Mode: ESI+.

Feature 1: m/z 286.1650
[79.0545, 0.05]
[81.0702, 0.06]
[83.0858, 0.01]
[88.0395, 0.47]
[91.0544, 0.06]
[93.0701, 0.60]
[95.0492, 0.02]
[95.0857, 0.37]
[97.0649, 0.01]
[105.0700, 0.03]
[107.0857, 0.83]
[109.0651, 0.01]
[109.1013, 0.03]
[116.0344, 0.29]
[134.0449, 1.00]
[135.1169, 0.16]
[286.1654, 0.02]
C14H24NO5+; most likely C14H23NO5 as [M+H]+. No structure assigned. Observed at 211 s.
Peaks:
  m/z 79.0545 C6H7+
  m/z 81.0702 C6H9+
  m/z 88.0395 C3H6NO2+ loss of C11H18O3
  m/z 91.0544 C7H7+ loss of C7H17NO5
  m/z 93.0701 C7H9+ loss of C7H15NO5
  m/z 95.0857 C7H11+ loss of C7H13NO5
  m/z 107.0857 C8H11+ loss of C6H13NO5
  m/z 116.0344 C4H6NO3+ loss of C10H18O2
  m/z 134.0449 C4H8NO4+ loss of C10H16O
  m/z 135.1169 C10H15+ loss of C4H9NO5
  m/z 286.1654 C14H24NO5+ precursor

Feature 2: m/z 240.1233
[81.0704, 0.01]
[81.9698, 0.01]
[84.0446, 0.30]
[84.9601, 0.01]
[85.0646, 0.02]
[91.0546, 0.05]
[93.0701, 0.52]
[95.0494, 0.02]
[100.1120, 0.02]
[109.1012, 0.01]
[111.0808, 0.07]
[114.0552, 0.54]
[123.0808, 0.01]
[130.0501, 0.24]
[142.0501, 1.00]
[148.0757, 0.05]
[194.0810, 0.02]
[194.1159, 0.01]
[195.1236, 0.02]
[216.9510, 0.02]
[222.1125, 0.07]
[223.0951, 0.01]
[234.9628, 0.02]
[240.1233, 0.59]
Ion formula C12H18NO4+; adduct and structure open. Observed at 204 s.
Peaks:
  m/z 84.0446 C4H6NO+ loss of C8H12O3
  m/z 91.0546 C7H7+ loss of C5H11NO4
  m/z 93.0701 C7H9+ loss of C5H9NO4
  m/z 111.0808 C7H11O+ loss of C5H7NO3
  m/z 114.0552 C5H8NO2+ loss of C7H10O2
  m/z 142.0501 C6H8NO3+ loss of C6H10O
  m/z 148.0757 C9H10NO+ loss of C3H8O3
  m/z 222.1125 C12H16NO3+ loss of H2O
  m/z 240.1233 C12H18NO4+ precursor

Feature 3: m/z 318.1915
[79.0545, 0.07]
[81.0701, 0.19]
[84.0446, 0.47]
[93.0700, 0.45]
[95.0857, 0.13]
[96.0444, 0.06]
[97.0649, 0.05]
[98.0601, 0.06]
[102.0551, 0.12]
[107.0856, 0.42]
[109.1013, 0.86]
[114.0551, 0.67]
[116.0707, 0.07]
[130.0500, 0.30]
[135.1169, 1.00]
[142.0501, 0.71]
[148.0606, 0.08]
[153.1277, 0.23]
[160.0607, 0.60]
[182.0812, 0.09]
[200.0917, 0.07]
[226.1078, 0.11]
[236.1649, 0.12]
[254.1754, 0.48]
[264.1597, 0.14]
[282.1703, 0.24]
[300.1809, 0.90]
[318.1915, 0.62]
C15H28NO6+; most likely C15H27NO6 as [M+H]+. No structure assigned. Observed at 187 s.
Peaks:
  m/z 79.0545 C6H7+
  m/z 81.0701 C6H9+
  m/z 84.0446 C4H6NO+
  m/z 93.0700 C7H9+
  m/z 95.0857 C7H11+
  m/z 96.0444 C5H6NO+
  m/z 97.0649 C6H9O+
  m/z 98.0601 C5H8NO+
  m/z 102.0551 C4H8NO2+
  m/z 107.0856 C8H11+
  m/z 109.1013 C8H13+
  m/z 114.0551 C5H8NO2+
  m/z 116.0707 C5H10NO2+
  m/z 135.1169 C10H15+ loss of C5H13NO6
  m/z 142.0501 C6H8NO3+ loss of C9H20O3
  m/z 148.0606 C5H10NO4+ loss of C10H18O2
  m/z 153.1277 C10H17O+ loss of C5H11NO5
  m/z 160.0607 C6H10NO4+ loss of C9H18O2
  m/z 200.0917 C9H14NO4+ loss of C6H14O2
  m/z 236.1649 C14H22NO2+ loss of CH6O4
  m/z 254.1754 C14H24NO3+ loss of CH2O2 + H2O
  m/z 264.1597 C15H22NO3+ loss of 3 H2O
  m/z 282.1703 C15H24NO4+ loss of 2 H2O
  m/z 300.1809 C15H26NO5+ loss of H2O
  m/z 318.1915 C15H28NO6+ precursor

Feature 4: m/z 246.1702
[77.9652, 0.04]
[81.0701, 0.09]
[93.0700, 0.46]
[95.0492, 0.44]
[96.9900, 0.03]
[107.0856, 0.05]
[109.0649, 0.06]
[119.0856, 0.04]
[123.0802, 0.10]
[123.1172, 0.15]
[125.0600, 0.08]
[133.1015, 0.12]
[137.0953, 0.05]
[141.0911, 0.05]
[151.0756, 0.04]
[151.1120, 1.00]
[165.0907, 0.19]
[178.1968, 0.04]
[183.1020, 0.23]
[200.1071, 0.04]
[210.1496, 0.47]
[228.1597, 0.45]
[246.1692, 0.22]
Ion formula C12H24NO4+; adduct and structure open. Observed at 186 s.
Peaks:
  m/z 81.0701 C6H9+ loss of C6H15NO4
  m/z 93.0700 C7H9+ loss of C5H15NO4
  m/z 95.0492 C6H7O+ loss of C6H17NO3
  m/z 107.0856 C8H11+ loss of C4H13NO4
  m/z 109.0649 C7H9O+ loss of C5H15NO3
  m/z 119.0856 C9H11+ loss of C3H13NO4
  m/z 123.0802 C8H11O+ loss of C4H13NO3
  m/z 123.1172 C9H15+ loss of C3H9NO4
  m/z 125.0600 C7H9O2+ loss of C5H15NO2
  m/z 133.1015 C10H13+ loss of C2H11NO4
  m/z 137.0953 C9H13O+ loss of C3H11NO3
  m/z 141.0911 C8H13O2+ loss of C4H11NO2
  m/z 151.0756 C9H11O2+ loss of C3H13NO2
  m/z 151.1120 C10H15O+ loss of C2H9NO3
  m/z 165.0907 C10H13O2+ loss of C2H11NO2
  m/z 183.1020 C10H15O3+ loss of C2H9NO
  m/z 210.1496 C12H20NO2+ loss of 2 H2O
  m/z 228.1597 C12H22NO3+ loss of H2O
  m/z 246.1692 C12H24NO4+ precursor

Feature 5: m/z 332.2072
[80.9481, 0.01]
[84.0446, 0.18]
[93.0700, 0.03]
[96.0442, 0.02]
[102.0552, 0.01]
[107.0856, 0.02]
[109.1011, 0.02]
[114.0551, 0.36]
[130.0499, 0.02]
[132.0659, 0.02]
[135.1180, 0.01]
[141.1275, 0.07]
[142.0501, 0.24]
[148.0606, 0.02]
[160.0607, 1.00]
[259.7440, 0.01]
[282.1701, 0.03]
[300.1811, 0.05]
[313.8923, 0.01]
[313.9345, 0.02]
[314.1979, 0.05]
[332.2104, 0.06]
C16H30NO6+; most likely C16H29NO6 as [M+H]+. No structure assigned. Observed at 201 s.
Peaks:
  m/z 84.0446 C4H6NO+
  m/z 114.0551 C5H8NO2+
  m/z 141.1275 C9H17O+ loss of C7H13NO5
  m/z 142.0501 C6H8NO3+ loss of C10H22O3
  m/z 160.0607 C6H10NO4+ loss of C10H20O2
  m/z 300.1811 C15H26NO5+ loss of CH4O
  m/z 332.2104 C16H30NO6+ precursor

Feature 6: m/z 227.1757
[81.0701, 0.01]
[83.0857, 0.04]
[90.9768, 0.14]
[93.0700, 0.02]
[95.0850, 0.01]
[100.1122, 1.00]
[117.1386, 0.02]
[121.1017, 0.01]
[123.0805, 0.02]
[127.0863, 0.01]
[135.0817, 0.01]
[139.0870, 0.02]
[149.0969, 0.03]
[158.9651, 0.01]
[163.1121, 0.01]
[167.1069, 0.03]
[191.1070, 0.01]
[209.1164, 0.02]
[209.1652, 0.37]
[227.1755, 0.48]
Ion formula C12H23N2O2+; adduct and structure open. Observed at 198 s.
Peaks:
  m/z 100.1122 C6H14N+ loss of C6H9NO2
  m/z 209.1652 C12H21N2O+ loss of H2O
  m/z 227.1755 C12H23N2O2+ precursor

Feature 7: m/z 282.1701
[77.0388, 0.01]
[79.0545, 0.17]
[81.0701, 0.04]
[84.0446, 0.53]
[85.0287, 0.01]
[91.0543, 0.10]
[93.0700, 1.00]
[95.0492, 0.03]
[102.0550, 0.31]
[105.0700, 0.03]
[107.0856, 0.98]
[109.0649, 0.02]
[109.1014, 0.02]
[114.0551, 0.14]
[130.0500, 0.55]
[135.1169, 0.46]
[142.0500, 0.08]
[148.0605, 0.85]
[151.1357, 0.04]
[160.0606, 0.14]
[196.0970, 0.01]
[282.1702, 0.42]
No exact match. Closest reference: N-geranyl-L-glutamic acid, CC(C)=CCCC(C)=CCNC(CCC(=O)O)C(=O)O ([M+H]+ 284.1856), shifted by -2.0157 (-H2). Likely C15H23NO4, observed as [M+H]+. The scaffold is a hypothesis. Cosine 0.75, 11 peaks. Observed at 206 s.
Peaks:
  m/z 77.0388 C6H5+
  m/z 79.0545 C6H7+
  m/z 81.0701 C6H9+
  m/z 84.0446 C4H6NO+ loss of C11H18O3
  m/z 93.0700 C7H9+ loss of C8H15NO4
  m/z 102.0550 C4H8NO2+ loss of C11H16O2
  m/z 107.0856 C8H11+ loss of C7H13NO4
  m/z 109.1014 C8H13+ loss of C7H11NO4
  m/z 114.0551 C5H8NO2+ loss of C10H16O2
  m/z 135.1169 C10H15+ loss of C5H9NO4
  m/z 142.0500 C6H8NO3+ loss of C9H16O
  m/z 148.0605 C5H10NO4+ loss of C10H14
  m/z 160.0606 C6H10NO4+ loss of C9H14
  m/z 282.1702 C15H24NO4+ precursor

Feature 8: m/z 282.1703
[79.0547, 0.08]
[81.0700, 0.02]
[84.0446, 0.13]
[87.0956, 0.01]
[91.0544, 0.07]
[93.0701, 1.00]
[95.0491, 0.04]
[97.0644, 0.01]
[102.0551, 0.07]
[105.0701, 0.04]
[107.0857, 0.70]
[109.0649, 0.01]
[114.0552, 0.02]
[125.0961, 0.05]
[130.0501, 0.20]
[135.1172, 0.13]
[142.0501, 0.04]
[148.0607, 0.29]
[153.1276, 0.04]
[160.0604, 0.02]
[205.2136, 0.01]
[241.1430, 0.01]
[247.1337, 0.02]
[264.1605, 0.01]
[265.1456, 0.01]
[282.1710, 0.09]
Ion formula C15H24NO4+; adduct and structure open. Observed at 197 s.
Peaks:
  m/z 79.0547 C6H7+
  m/z 84.0446 C4H6NO+ loss of C11H18O3
  m/z 91.0544 C7H7+ loss of C8H17NO4
  m/z 93.0701 C7H9+ loss of C8H15NO4
  m/z 102.0551 C4H8NO2+ loss of C11H16O2
  m/z 107.0857 C8H11+ loss of C7H13NO4
  m/z 125.0961 C8H13O+ loss of C7H11NO3
  m/z 135.1172 C10H15+ loss of C5H9NO4
  m/z 148.0607 C5H10NO4+ loss of C10H14
  m/z 282.1710 C15H24NO4+ precursor

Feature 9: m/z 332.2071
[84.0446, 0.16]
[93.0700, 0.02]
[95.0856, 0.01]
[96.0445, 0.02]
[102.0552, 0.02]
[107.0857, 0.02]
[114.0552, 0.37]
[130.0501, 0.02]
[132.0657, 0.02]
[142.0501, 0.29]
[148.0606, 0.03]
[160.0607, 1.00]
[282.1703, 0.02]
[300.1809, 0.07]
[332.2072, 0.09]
C16H30NO6+; most likely C16H29NO6 as [M+H]+. No structure assigned. Observed at 196 s.
Peaks:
  m/z 84.0446 C4H6NO+
  m/z 114.0552 C5H8NO2+
  m/z 142.0501 C6H8NO3+ loss of C10H22O3
  m/z 160.0607 C6H10NO4+ loss of C10H20O2
  m/z 300.1809 C15H26NO5+ loss of CH4O
  m/z 332.2072 C16H30NO6+ precursor

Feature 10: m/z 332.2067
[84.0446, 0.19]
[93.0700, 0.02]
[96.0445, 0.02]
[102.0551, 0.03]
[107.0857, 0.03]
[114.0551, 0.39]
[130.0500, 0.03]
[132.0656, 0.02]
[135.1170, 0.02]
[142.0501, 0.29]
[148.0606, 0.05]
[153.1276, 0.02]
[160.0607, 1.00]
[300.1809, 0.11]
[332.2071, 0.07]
C16H30NO6+; most likely C16H29NO6 as [M+H]+. No structure assigned. Observed at 212 s.
Peaks:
  m/z 84.0446 C4H6NO+
  m/z 114.0551 C5H8NO2+
  m/z 142.0501 C6H8NO3+ loss of C10H22O3
  m/z 148.0606 C5H10NO4+ loss of C11H20O2
  m/z 160.0607 C6H10NO4+ loss of C10H20O2
  m/z 300.1809 C15H26NO5+ loss of CH4O
  m/z 332.2071 C16H30NO6+ precursor

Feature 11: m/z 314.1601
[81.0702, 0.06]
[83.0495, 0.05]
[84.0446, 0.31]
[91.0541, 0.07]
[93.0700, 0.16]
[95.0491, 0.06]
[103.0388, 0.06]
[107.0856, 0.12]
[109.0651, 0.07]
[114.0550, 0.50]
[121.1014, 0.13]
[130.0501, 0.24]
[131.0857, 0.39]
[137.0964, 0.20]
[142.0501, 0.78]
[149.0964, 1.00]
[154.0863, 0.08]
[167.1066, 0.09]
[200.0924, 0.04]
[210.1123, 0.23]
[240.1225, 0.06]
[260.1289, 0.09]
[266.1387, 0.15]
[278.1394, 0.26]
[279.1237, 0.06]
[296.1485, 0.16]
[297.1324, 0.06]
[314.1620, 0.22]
Ion formula C15H24NO6+; adduct and structure open. Observed at 183 s.
Peaks:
  m/z 81.0702 C6H9+
  m/z 83.0495 C5H7O+
  m/z 84.0446 C4H6NO+
  m/z 91.0541 C7H7+
  m/z 93.0700 C7H9+
  m/z 95.0491 C6H7O+
  m/z 103.0388 C4H7O3+
  m/z 107.0856 C8H11+
  m/z 109.0651 C7H9O+
  m/z 114.0550 C5H8NO2+
  m/z 121.1014 C9H13+ loss of C6H11NO6
  m/z 131.0857 C10H11+ loss of C5H13NO6
  m/z 137.0964 C9H13O+ loss of C6H11NO5
  m/z 142.0501 C6H8NO3+ loss of C9H16O3
  m/z 149.0964 C10H13O+ loss of C5H11NO5
  m/z 154.0863 C8H12NO2+ loss of C7H12O4
  m/z 167.1066 C10H15O2+ loss of C5H9NO4
  m/z 200.0924 C9H14NO4+ loss of C6H10O2
  m/z 210.1123 C11H16NO3+ loss of C4H8O3
  m/z 240.1225 C12H18NO4+ loss of C3H6O2
  m/z 260.1289 C15H18NO3+ loss of 3 H2O
  m/z 266.1387 C14H20NO4+ loss of CH4O2
  m/z 278.1394 C15H20NO4+ loss of 2 H2O
  m/z 279.1237 C15H19O5+ loss of H2O + NH3
  m/z 314.1620 C15H24NO6+ precursor

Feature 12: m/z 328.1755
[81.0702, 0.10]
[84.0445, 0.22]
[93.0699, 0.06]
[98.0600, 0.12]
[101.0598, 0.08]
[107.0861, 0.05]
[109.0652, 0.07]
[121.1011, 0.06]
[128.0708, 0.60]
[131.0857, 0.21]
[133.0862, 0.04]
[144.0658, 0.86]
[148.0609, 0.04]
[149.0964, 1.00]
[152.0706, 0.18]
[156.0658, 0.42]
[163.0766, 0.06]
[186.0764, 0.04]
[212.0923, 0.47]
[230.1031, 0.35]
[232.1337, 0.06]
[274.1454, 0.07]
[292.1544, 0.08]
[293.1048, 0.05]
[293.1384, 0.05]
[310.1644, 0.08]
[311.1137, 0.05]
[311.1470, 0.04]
Ion formula C16H26NO6+; adduct and structure open. Observed at 184 s.
Peaks:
  m/z 81.0702 C6H9+
  m/z 84.0445 C4H6NO+
  m/z 93.0699 C7H9+
  m/z 98.0600 C5H8NO+
  m/z 101.0598 C5H9O2+
  m/z 107.0861 C8H11+
  m/z 109.0652 C7H9O+
  m/z 121.1011 C9H13+
  m/z 128.0708 C6H10NO2+
  m/z 131.0857 C10H11+ loss of C6H15NO6
  m/z 144.0658 C6H10NO3+ loss of C10H16O3
  m/z 148.0609 C5H10NO4+ loss of C11H16O2
  m/z 149.0964 C10H13O+ loss of C6H13NO5
  m/z 152.0706 C8H10NO2+ loss of C8H16O4
  m/z 156.0658 C7H10NO3+ loss of C9H16O3
  m/z 163.0766 C10H11O2+ loss of C6H15NO4
  m/z 212.0923 C10H14NO4+ loss of C6H12O2
  m/z 230.1031 C10H16NO5+ loss of C6H10O
  m/z 232.1337 C14H18NO2+ loss of C2H8O4
  m/z 292.1544 C16H22NO4+ loss of 2 H2O
  m/z 293.1384 C16H21O5+ loss of H2O + NH3

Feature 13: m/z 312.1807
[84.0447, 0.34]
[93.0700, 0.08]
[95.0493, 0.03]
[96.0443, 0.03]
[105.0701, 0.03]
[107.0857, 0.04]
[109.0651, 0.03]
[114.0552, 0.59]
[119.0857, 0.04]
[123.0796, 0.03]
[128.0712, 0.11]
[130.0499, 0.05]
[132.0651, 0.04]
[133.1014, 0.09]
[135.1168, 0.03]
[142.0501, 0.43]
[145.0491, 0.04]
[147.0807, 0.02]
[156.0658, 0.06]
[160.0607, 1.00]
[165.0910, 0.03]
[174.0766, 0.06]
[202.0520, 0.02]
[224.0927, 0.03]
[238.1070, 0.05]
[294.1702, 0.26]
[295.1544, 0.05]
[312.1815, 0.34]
Ion formula C16H26NO5+; adduct and structure open. Observed at 193 s.
Peaks:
  m/z 84.0447 C4H6NO+
  m/z 93.0700 C7H9+
  m/z 114.0552 C5H8NO2+ loss of C11H18O3
  m/z 128.0712 C6H10NO2+ loss of C10H16O3
  m/z 132.0651 C5H10NO3+ loss of C11H16O2
  m/z 133.1014 C10H13+ loss of C6H13NO5
  m/z 142.0501 C6H8NO3+ loss of C10H18O2
  m/z 145.0491 C6H9O4+ loss of C10H17NO
  m/z 156.0658 C7H10NO3+ loss of C9H16O2
  m/z 160.0607 C6H10NO4+ loss of C10H16O
  m/z 174.0766 C7H12NO4+ loss of C9H14O
  m/z 238.1070 C12H16NO4+ loss of C4H10O
  m/z 294.1702 C16H24NO4+ loss of H2O
  m/z 295.1544 C16H23O5+ loss of NH3
  m/z 312.1815 C16H26NO5+ precursor

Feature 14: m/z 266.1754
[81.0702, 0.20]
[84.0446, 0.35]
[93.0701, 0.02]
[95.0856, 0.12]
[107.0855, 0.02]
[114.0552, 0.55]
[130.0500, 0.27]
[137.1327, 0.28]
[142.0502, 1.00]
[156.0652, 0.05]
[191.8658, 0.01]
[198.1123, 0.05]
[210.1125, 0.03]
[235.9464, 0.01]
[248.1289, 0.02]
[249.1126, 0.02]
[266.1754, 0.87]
Ion formula C15H24NO3+; adduct and structure open. Observed at 198 s.
Peaks:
  m/z 81.0702 C6H9+ loss of C9H15NO3
  m/z 84.0446 C4H6NO+ loss of C11H18O2
  m/z 95.0856 C7H11+ loss of C8H13NO3
  m/z 114.0552 C5H8NO2+ loss of C10H16O
  m/z 137.1327 C10H17+ loss of C5H7NO3
  m/z 142.0502 C6H8NO3+ loss of C9H16
  m/z 156.0652 C7H10NO3+ loss of C8H14
  m/z 198.1123 C10H16NO3+ loss of C5H8
  m/z 266.1754 C15H24NO3+ precursor

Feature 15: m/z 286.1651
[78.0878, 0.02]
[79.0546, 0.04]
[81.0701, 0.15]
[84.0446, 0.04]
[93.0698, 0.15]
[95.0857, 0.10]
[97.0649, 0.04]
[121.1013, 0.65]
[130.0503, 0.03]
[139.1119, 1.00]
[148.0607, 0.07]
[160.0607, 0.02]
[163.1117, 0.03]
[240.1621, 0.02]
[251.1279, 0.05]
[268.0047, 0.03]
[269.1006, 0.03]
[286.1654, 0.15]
Ion formula C14H24NO5+; adduct and structure open. Class: Carboxylic acids and derivatives. Observed at 186 s.
Peaks:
  m/z 81.0701 C6H9+
  m/z 84.0446 C4H6NO+
  m/z 93.0698 C7H9+ loss of C7H15NO5
  m/z 95.0857 C7H11+ loss of C7H13NO5
  m/z 121.1013 C9H13+ loss of C5H11NO5
  m/z 139.1119 C9H15O+ loss of C5H9NO4
  m/z 148.0607 C5H10NO4+ loss of C9H14O
  m/z 251.1279 C14H19O4+ loss of H2O + NH3
  m/z 286.1654 C14H24NO5+ precursor

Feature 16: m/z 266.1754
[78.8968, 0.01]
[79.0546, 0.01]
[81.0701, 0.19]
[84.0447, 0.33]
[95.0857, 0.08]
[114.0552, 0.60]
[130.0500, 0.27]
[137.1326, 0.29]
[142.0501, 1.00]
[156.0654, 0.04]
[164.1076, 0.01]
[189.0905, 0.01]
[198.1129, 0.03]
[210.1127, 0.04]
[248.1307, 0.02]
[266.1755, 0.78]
Ion formula C15H24NO3+; adduct and structure open. Observed at 182 s.
Peaks:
  m/z 81.0701 C6H9+ loss of C9H15NO3
  m/z 84.0447 C4H6NO+ loss of C11H18O2
  m/z 95.0857 C7H11+ loss of C8H13NO3
  m/z 114.0552 C5H8NO2+ loss of C10H16O
  m/z 137.1326 C10H17+ loss of C5H7NO3
  m/z 142.0501 C6H8NO3+ loss of C9H16
  m/z 156.0654 C7H10NO3+ loss of C8H14
  m/z 266.1755 C15H24NO3+ precursor

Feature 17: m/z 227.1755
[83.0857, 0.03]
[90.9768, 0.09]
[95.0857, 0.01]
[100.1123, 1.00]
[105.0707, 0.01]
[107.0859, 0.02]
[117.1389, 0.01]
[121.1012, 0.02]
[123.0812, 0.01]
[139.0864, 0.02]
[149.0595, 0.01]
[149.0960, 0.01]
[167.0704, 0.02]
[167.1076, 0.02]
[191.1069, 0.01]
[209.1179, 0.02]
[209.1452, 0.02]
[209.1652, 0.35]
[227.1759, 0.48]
Ion formula C12H23N2O2+; adduct and structure open. Observed at 192 s.
Peaks:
  m/z 100.1123 C6H14N+ loss of C6H9NO2
  m/z 209.1652 C12H21N2O+ loss of H2O
  m/z 227.1759 C12H23N2O2+ precursor

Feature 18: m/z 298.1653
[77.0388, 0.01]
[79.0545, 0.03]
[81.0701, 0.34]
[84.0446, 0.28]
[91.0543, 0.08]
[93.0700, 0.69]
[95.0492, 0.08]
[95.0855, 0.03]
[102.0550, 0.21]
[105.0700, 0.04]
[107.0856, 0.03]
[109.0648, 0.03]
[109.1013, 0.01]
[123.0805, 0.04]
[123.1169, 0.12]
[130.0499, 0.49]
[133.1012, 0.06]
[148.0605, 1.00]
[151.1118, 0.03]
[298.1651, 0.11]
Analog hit: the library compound | CC(=CCNC(CCC(=O)O)C(=O)O)CCC=C(C)C(=O)O | [M+H]+ | delta -15.9949 | -O. So [M+H]+ of C15H23NO5. Reads as one oxygen fewer (a deoxy form). The formula is firmer than the structure. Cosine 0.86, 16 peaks. Observed at 211 s.
Peaks:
  m/z 77.0388 C6H5+
  m/z 79.0545 C6H7+
  m/z 81.0701 C6H9+
  m/z 84.0446 C4H6NO+
  m/z 91.0543 C7H7+
  m/z 93.0700 C7H9+
  m/z 95.0492 C6H7O+
  m/z 95.0855 C7H11+
  m/z 102.0550 C4H8NO2+ loss of C11H16O3
  m/z 105.0700 C8H9+ loss of C7H15NO5
  m/z 107.0856 C8H11+ loss of C7H13NO5
  m/z 109.0648 C7H9O+ loss of C8H15NO4
  m/z 123.0805 C8H11O+ loss of C7H13NO4
  m/z 123.1169 C9H15+ loss of C6H9NO5
  m/z 133.1012 C10H13+ loss of C5H11NO5
  m/z 148.0605 C5H10NO4+ loss of C10H14O
  m/z 151.1118 C10H15O+ loss of C5H9NO4
  m/z 298.1651 C15H24NO5+ precursor

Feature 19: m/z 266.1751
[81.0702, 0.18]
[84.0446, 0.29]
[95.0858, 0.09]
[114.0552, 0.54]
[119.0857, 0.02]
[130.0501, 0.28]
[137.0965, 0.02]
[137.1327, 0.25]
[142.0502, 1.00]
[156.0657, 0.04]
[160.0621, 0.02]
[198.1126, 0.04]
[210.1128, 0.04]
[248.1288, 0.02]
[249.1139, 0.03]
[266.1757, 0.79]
Ion formula C15H24NO3+; adduct and structure open. Observed at 192 s.
Peaks:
  m/z 81.0702 C6H9+ loss of C9H15NO3
  m/z 84.0446 C4H6NO+ loss of C11H18O2
  m/z 95.0858 C7H11+ loss of C8H13NO3
  m/z 114.0552 C5H8NO2+ loss of C10H16O
  m/z 137.1327 C10H17+ loss of C5H7NO3
  m/z 142.0502 C6H8NO3+ loss of C9H16
  m/z 156.0657 C7H10NO3+ loss of C8H14
  m/z 198.1126 C10H16NO3+ loss of C5H8
  m/z 210.1128 C11H16NO3+ loss of C4H8
  m/z 266.1757 C15H24NO3+ precursor

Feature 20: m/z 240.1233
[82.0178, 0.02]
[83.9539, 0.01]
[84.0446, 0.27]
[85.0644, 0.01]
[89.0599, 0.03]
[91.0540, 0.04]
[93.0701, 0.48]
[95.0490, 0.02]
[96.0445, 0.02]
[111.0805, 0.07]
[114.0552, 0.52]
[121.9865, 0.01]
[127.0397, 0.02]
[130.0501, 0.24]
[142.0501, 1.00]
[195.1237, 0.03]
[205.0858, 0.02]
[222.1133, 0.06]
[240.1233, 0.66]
Ion formula C12H18NO4+; adduct and structure open. Observed at 199 s.
Peaks:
  m/z 84.0446 C4H6NO+ loss of C8H12O3
  m/z 93.0701 C7H9+ loss of C5H9NO4
  m/z 111.0805 C7H11O+ loss of C5H7NO3
  m/z 114.0552 C5H8NO2+ loss of C7H10O2
  m/z 142.0501 C6H8NO3+ loss of C6H10O
  m/z 222.1133 C12H16NO3+ loss of H2O
  m/z 240.1233 C12H18NO4+ precursor

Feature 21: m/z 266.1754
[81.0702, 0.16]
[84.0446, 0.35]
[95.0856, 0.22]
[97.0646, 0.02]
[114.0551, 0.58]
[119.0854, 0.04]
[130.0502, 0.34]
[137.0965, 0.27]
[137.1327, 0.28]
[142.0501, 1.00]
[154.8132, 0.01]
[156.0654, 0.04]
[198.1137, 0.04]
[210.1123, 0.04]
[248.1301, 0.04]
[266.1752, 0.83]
Ion formula C15H24NO3+; adduct and structure open. Observed at 203 s.
Peaks:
  m/z 81.0702 C6H9+ loss of C9H15NO3
  m/z 84.0446 C4H6NO+ loss of C11H18O2
  m/z 95.0856 C7H11+ loss of C8H13NO3
  m/z 114.0551 C5H8NO2+ loss of C10H16O
  m/z 119.0854 C9H11+ loss of C6H13NO3
  m/z 137.0965 C9H13O+ loss of C6H11NO2
  m/z 137.1327 C10H17+ loss of C5H7NO3
  m/z 142.0501 C6H8NO3+ loss of C9H16
  m/z 156.0654 C7H10NO3+ loss of C8H14
  m/z 210.1123 C11H16NO3+ loss of C4H8
  m/z 266.1752 C15H24NO3+ precursor

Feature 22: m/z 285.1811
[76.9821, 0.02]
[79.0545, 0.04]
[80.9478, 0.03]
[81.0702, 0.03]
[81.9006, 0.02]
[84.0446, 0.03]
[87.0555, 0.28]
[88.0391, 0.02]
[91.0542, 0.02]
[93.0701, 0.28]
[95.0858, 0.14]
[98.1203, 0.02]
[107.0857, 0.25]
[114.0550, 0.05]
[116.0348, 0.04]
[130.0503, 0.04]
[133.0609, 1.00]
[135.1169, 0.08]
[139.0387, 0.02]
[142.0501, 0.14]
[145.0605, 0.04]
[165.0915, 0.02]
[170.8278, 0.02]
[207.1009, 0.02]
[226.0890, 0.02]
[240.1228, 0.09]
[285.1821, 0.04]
Ion formula probably C14H25N2O4+. Observed at 196 s.
Peaks:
  m/z 79.0545 C6H7+
  m/z 87.0555 C3H7N2O+ loss of C11H18O3
  m/z 93.0701 C7H9+ loss of C7H16N2O4
  m/z 95.0858 C7H11+ loss of C7H14N2O4
  m/z 107.0857 C8H11+ loss of C6H14N2O4
  m/z 114.0550 C5H8NO2+ loss of C9H17NO2
  m/z 116.0348 C4H6NO3+ loss of C10H19NO
  m/z 133.0609 C4H9N2O3+ loss of C10H16O
  m/z 135.1169 C10H15+ loss of C4H10N2O4
  m/z 142.0501 C6H8NO3+ loss of C8H17NO
  m/z 240.1228 C12H18NO4+ loss of C2H7N
  m/z 285.1821 C14H25N2O4+ precursor

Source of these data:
Mass spectrometer: Q Exactive
Run type: standard
Material: 7'-OH-L-NGG
Method: Q Exactive
Study: 220420 CCEP2107JA EnvMetabOrbi
Tags: Ocean
Repository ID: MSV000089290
